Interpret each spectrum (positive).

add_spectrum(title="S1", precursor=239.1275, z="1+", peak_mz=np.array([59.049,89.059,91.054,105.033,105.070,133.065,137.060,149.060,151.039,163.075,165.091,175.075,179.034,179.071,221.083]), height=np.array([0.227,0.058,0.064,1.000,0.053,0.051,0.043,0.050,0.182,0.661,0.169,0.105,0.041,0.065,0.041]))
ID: C13H19O4+; most likely C13H18O4 as [M+H]+. No structure assigned. Estimated probability 0.95. Retention 7.6 min.
Structure candidates for C13H18O4 [M+H]+, most likely first: 2-[2-(2-methoxyethoxy)ethoxy]-1-phenylethanone, COCCOCCOCC(=O)c1ccccc1, p=0.14; 1-(2-hydroxypropoxy)propan-2-yl benzoate, CC(O)COCC(C)OC(=O)c1ccccc1, p=0.09; something else, p=0.77
Peak formulas, by exact mass: 179.071: C10H11O3+; 175.075: C11H11O2+; 165.091: C10H13O2+; 163.075: C10H11O2+; 151.039: C8H7O3+; 149.060: C9H9O2+; 137.060: C8H9O2+; 133.065: C9H9O+; 105.070: C8H9+; 105.033: C7H5O+; 91.054: C7H7+; 89.059: C4H9O2+; 59.049: C3H7O+

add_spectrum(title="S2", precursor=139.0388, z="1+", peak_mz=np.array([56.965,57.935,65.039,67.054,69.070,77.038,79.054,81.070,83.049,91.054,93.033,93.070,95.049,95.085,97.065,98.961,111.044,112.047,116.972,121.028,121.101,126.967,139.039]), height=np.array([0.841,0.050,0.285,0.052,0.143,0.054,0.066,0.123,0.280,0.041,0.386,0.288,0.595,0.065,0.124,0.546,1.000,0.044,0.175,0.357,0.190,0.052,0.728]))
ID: The ion is C7H7O3+. Estimated probability 1.00. Retention 7.6 min.
Peak formulas, by exact mass: 139.039: precursor; 121.028: C7H5O2+; 111.044: C6H7O2+; 95.049: C6H7O+; 93.033: C6H5O+; 83.049: C5H7O+; 77.038: C6H5+; 67.054: C5H7+; 65.039: C5H5+

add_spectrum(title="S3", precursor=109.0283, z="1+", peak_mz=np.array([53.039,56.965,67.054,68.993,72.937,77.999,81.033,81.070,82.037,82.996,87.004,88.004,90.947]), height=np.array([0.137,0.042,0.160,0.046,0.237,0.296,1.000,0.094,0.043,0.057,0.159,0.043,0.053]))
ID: The ion is C6H5O2+. Estimated probability 0.98. Retention 7.6 min.
Structure candidates, most likely first: 1,4-benzoquinone, O=C1C=CC(=O)C=C1 as [M+H]+, p=0.23; 1,2-Benzoquinone, O=C1C=CC=CC1=O as [M+H]+, p=0.18; 5-Hydroxymethyl-2-furancarboxaldehyde, O=Cc1ccc(CO)o1 as [M+H-H2O]+, p=0.10; Pyrogallol, Oc1cccc(O)c1O as [M+H-H2O]+, p=0.05; Hydroxyquinol, Oc1ccc(O)c(O)c1 as [M+H-H2O]+, p=0.03; something else, p=0.41
Peak formulas, by exact mass: 81.033: C5H5O+; 53.039: C4H5+

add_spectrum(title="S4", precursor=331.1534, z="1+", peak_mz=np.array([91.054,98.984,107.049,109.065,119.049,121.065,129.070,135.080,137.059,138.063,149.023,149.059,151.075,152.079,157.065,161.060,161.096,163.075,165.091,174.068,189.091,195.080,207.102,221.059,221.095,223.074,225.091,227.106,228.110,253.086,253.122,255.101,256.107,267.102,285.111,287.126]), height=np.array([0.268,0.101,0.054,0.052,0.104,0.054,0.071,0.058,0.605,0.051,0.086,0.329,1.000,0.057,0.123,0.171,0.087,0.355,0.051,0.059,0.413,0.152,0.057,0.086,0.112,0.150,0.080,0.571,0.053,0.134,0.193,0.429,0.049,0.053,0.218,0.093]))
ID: C19H23O5+; most likely C19H22O5 as [M+H]+. No structure assigned. Estimated probability 0.95. Retention 7.7 min.
Peak formulas, by exact mass: 285.111: C17H17O4+; 267.102: C17H15O3+; 255.101: C16H15O3+; 253.122: C17H17O2+; 253.086: C16H13O3+; 227.106: C15H15O2+; 225.091: C15H13O2+; 207.102: C12H15O3+; 195.080: C14H11O+; 189.091: C12H13O2+; 165.091: C10H13O2+; 163.075: C10H11O2+; 161.096: C11H13O+; 161.060: C10H9O2+; 157.065: C11H9O+; 151.075: C9H11O2+; 149.059: C9H9O2+; 149.023: C8H5O3+; 137.059: C8H9O2+; 135.080: C9H11O+; 129.070: C10H9+; 121.065: C8H9O+; 119.049: C8H7O+; 109.065: C7H9O+; 107.049: C7H7O+; 91.054: C7H7+

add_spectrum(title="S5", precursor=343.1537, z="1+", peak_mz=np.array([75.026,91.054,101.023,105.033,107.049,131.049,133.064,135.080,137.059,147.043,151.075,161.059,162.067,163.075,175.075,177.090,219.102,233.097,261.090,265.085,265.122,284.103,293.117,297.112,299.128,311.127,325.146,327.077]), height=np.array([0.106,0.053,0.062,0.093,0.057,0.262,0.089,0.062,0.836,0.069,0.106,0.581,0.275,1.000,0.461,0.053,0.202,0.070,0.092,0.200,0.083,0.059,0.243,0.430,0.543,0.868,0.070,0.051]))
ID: The ion is C20H23O5+. Estimated probability 1.00. Retention 7.7 min.
Peak formulas, by exact mass: 311.127: C19H19O4+; 299.128: C18H19O4+; 297.112: C18H17O4+; 293.117: C19H17O3+; 265.122: C18H17O2+; 265.085: C17H13O3+; 261.090: C18H13O2+; 233.097: C17H13O+; 219.102: C13H15O3+; 177.090: C11H13O2+; 175.075: C11H11O2+; 163.075: C10H11O2+; 162.067: C10H10O2+•; 161.059: C10H9O2+; 151.075: C9H11O2+; 147.043: C9H7O2+; 137.059: C8H9O2+; 135.080: C9H11O+; 133.064: C9H9O+; 131.049: C9H7O+; 107.049: C7H7O+; 105.033: C7H5O+; 101.023: C4H5O3+; 91.054: C7H7+

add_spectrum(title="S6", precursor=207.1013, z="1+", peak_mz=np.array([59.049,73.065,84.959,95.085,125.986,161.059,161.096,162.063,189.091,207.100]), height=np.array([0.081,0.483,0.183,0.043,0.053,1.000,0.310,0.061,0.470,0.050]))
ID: The ion is C12H15O3+. Estimated probability 1.00. Retention 7.7 min.
Peak formulas, by exact mass: 207.100: precursor; 189.091: C12H13O2+; 161.096: C11H13O+; 161.059: C10H9O2+; 95.085: C7H11+; 73.065: C4H9O+; 59.049: C3H7O+

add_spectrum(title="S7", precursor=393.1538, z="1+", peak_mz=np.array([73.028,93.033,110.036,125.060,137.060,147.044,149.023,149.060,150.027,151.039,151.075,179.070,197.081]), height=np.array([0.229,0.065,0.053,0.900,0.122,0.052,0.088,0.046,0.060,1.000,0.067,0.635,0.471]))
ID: The ion is C20H25O8+. Likely class: Organooxygen compounds. Estimated probability 1.00. Retention 7.8 min.
Peak formulas, by exact mass: 197.081: C10H13O4+; 179.070: C10H11O3+; 151.075: C9H11O2+; 151.039: C8H7O3+; 149.060: C9H9O2+; 149.023: C8H5O3+; 147.044: C9H7O2+; 137.060: C8H9O2+; 125.060: C7H9O2+; 93.033: C6H5O+; 73.028: C3H5O2+

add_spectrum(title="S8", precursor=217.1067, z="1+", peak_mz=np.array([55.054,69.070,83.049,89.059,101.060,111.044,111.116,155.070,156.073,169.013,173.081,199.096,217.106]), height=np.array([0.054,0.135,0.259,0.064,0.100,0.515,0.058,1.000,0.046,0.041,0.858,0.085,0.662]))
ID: The ion is C10H17O5+. Estimated probability 0.99. Retention 7.8 min.
Peak formulas, by exact mass: 217.106: precursor; 199.096: C10H15O4+; 173.081: C8H13O4+; 155.070: C8H11O3+; 111.116: C8H15+; 111.044: C6H7O2+; 101.060: C5H9O2+; 89.059: C4H9O2+; 83.049: C5H7O+; 69.070: C5H9+; 55.054: C4H7+

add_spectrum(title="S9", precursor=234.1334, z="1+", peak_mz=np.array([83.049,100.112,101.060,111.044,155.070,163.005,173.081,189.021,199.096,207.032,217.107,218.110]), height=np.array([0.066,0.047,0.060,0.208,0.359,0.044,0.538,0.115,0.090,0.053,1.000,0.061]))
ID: The ion is C10H20NO5+. Estimated probability 1.00. Retention 7.8 min.
Peak formulas, by exact mass: 217.107: C10H17O5+; 199.096: C10H15O4+; 173.081: C8H13O4+; 155.070: C8H11O3+; 111.044: C6H7O2+; 101.060: C5H9O2+; 83.049: C5H7O+

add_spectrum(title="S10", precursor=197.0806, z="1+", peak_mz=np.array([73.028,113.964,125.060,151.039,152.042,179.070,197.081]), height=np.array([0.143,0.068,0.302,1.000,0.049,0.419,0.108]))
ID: The ion is C10H13O4+. Estimated probability 1.00. Retention 7.8 min.
Peak formulas, by exact mass: 197.081: precursor; 179.070: C10H11O3+; 151.039: C8H7O3+; 125.060: C7H9O2+; 73.028: C3H5O2+

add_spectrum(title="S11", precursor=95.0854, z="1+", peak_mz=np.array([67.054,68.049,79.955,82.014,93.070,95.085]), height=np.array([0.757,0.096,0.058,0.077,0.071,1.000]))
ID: The ion is C7H11+. May be an in-source fragment. Estimated probability 0.99. Retention 7.8 min.
Peak formulas, by exact mass: 95.085: precursor; 67.054: C5H7+

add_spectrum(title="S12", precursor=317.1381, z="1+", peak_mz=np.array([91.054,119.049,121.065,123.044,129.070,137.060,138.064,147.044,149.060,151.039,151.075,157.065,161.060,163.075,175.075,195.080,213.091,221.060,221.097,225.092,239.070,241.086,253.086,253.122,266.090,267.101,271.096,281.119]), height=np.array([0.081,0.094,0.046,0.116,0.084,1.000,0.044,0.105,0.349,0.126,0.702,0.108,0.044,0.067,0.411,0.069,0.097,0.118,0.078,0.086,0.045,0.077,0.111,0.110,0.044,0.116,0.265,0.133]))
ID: The ion is C18H21O5+. Estimated probability 1.00. Retention 7.8 min.
Peak formulas, by exact mass: 271.096: C16H15O4+; 267.101: C17H15O3+; 253.122: C17H17O2+; 253.086: C16H13O3+; 241.086: C15H13O3+; 239.070: C15H11O3+; 225.092: C15H13O2+; 221.097: C16H13O+; 221.060: C15H9O2+; 213.091: C14H13O2+; 195.080: C14H11O+; 175.075: C11H11O2+; 163.075: C10H11O2+; 161.060: C10H9O2+; 157.065: C11H9O+; 151.075: C9H11O2+; 151.039: C8H7O3+; 149.060: C9H9O2+; 147.044: C9H7O2+; 137.060: C8H9O2+; 129.070: C10H9+; 123.044: C7H7O2+; 121.065: C8H9O+; 119.049: C8H7O+; 91.054: C7H7+

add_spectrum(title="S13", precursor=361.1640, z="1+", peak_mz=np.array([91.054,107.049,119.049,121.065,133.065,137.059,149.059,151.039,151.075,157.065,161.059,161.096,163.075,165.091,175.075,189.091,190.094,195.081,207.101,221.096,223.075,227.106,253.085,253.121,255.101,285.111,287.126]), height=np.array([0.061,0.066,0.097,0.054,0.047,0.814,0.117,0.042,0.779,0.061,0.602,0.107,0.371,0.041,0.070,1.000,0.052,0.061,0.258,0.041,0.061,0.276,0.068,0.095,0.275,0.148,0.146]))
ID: The ion is C20H25O6+. Estimated probability 1.00. Retention 7.9 min.
Peak formulas, by exact mass: 287.126: C17H19O4+; 285.111: C17H17O4+; 255.101: C16H15O3+; 227.106: C15H15O2+; 207.101: C12H15O3+; 195.081: C14H11O+; 189.091: C12H13O2+; 175.075: C11H11O2+; 165.091: C10H13O2+; 163.075: C10H11O2+; 161.096: C11H13O+; 161.059: C10H9O2+; 157.065: C11H9O+; 151.075: C9H11O2+; 151.039: C8H7O3+; 149.059: C9H9O2+; 137.059: C8H9O2+; 133.065: C9H9O+; 121.065: C8H9O+; 119.049: C8H7O+; 107.049: C7H7O+; 91.054: C7H7+

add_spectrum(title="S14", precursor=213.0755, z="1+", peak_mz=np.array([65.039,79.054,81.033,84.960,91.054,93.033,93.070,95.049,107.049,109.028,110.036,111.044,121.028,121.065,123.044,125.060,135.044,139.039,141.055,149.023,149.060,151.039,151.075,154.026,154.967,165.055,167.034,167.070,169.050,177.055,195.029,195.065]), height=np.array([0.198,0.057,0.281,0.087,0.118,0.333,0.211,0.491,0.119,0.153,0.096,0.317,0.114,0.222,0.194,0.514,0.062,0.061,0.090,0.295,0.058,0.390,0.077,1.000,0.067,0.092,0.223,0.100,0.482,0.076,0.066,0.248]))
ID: The ion is C10H13O5+. Estimated probability 1.00. Retention 7.9 min.
Peak formulas, by exact mass: 195.065: C10H11O4+; 177.055: C10H9O3+; 169.050: C8H9O4+; 167.070: C9H11O3+; 167.034: C8H7O4+; 165.055: C9H9O3+; 154.026: C7H6O4+•; 151.075: C9H11O2+; 151.039: C8H7O3+; 149.060: C9H9O2+; 149.023: C8H5O3+; 141.055: C7H9O3+; 139.039: C7H7O3+; 135.044: C8H7O2+; 125.060: C7H9O2+; 123.044: C7H7O2+; 121.065: C8H9O+; 121.028: C7H5O2+; 111.044: C6H7O2+; 109.028: C6H5O2+; 107.049: C7H7O+; 95.049: C6H7O+; 93.070: C7H9+; 93.033: C6H5O+; 91.054: C7H7+; 81.033: C5H5O+; 79.054: C6H7+; 65.039: C5H5+

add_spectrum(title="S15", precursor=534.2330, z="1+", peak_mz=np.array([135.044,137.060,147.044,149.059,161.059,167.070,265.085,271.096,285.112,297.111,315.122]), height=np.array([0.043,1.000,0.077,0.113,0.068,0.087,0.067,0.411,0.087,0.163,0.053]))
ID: C27H36NO10+; most likely C27H32O10 as [M+NH4]+. No structure assigned. Estimated probability 0.98. Retention 7.9 min.
Structure candidates for C27H32O10 [M+NH4]+, most likely first: COc1cc(C(O)C(CO)Oc2ccc(C(O)C(CO)c3ccc(O)c(OC)c3)cc2OC)ccc1O, p=0.44; COc1cc(C(O)C(CO)Oc2ccc(C(O)C(CO)Oc3ccccc3OC)cc2OC)ccc1O, p=0.06; something else, p=0.50
Peak formulas, by exact mass: 315.122: C18H19O5+; 297.111: C18H17O4+; 285.112: C17H17O4+; 271.096: C16H15O4+; 265.085: C17H13O3+; 167.070: C9H11O3+; 161.059: C10H9O2+; 149.059: C9H9O2+; 147.044: C9H7O2+; 137.060: C8H9O2+; 135.044: C8H7O2+

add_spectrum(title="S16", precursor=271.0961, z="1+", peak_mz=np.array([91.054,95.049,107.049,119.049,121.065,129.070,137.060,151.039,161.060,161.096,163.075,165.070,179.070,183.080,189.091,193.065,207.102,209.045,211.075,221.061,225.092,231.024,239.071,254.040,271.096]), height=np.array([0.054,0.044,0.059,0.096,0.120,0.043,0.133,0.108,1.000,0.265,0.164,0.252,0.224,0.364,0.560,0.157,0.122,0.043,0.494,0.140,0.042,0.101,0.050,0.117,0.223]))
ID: The ion is C16H15O4+. Estimated probability 1.00. Retention 7.9 min.
Peak formulas, by exact mass: 271.096: precursor; 239.071: C15H11O3+; 211.075: C14H11O2+; 193.065: C14H9O+; 189.091: C12H13O2+; 183.080: C13H11O+; 179.070: C10H11O3+; 165.070: C13H9+; 163.075: C10H11O2+; 161.060: C10H9O2+; 151.039: C8H7O3+; 137.060: C8H9O2+; 129.070: C10H9+; 121.065: C8H9O+; 119.049: C8H7O+; 107.049: C7H7O+; 95.049: C6H7O+; 91.054: C7H7+

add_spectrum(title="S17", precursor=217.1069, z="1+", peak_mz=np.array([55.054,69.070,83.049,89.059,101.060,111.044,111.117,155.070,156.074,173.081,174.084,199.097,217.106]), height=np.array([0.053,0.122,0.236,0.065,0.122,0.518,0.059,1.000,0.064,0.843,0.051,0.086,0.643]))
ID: The ion is C10H17O5+. Estimated probability 0.99. Retention 7.9 min.
Peak formulas, by exact mass: 217.106: precursor; 199.097: C10H15O4+; 173.081: C8H13O4+; 155.070: C8H11O3+; 111.117: C8H15+; 111.044: C6H7O2+; 101.060: C5H9O2+; 89.059: C4H9O2+; 83.049: C5H7O+; 69.070: C5H9+; 55.054: C4H7+

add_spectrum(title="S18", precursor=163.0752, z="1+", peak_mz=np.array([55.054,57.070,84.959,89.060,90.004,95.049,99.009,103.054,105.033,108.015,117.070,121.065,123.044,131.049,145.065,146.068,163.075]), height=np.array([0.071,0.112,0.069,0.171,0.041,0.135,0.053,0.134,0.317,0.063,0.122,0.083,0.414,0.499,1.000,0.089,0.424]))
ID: The ion is C10H11O2+. Estimated probability 1.00. Retention 7.9 min.
Peak formulas, by exact mass: 163.075: precursor; 145.065: C10H9O+; 131.049: C9H7O+; 123.044: C7H7O2+; 121.065: C8H9O+; 117.070: C9H9+; 105.033: C7H5O+; 103.054: C8H7+; 95.049: C6H7O+; 55.054: C4H7+

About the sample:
Organisms in the study include: Aspergillaceae sp., Meruliaceae sp.
Mass spectrometer: Q Exactive Plus
Preparation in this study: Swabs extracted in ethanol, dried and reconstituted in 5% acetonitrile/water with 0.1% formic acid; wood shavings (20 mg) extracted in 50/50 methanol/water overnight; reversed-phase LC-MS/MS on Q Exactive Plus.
Run details: extract: 50/50 methanol/water; material: unwetted wood shavings
Title: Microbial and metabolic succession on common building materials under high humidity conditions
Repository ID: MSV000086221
